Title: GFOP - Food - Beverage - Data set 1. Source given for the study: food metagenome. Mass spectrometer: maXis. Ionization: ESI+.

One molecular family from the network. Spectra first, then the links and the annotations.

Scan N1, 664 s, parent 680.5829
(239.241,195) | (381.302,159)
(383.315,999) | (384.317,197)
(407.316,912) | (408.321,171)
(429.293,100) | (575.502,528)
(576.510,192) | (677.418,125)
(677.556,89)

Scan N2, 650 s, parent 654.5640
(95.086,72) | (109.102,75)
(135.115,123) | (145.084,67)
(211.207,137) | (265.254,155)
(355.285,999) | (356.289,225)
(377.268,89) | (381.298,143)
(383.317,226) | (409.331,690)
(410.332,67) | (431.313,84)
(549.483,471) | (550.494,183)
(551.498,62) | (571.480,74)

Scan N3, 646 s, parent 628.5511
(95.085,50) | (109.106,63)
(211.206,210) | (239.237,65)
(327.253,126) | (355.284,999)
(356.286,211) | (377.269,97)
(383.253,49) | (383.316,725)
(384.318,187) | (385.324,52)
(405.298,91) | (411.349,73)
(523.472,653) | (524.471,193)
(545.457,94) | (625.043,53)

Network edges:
N3 to N1: +52.032, +C4H4
N3 to N2: +26.013, +C2H2

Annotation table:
N3: Ion C37H74NO6+, likely [M+NH4]+ of C37H70O6; structure open. Likely class: Glycerolipids.
N1: Ion C41H78NO6+, likely [M+NH4]+ of C41H74O6; structure open. Likely class: Glycerolipids.
N2: Ion C39H76NO6+, likely [M+NH4]+ of C39H72O6; structure open. Likely class: Glycerolipids.
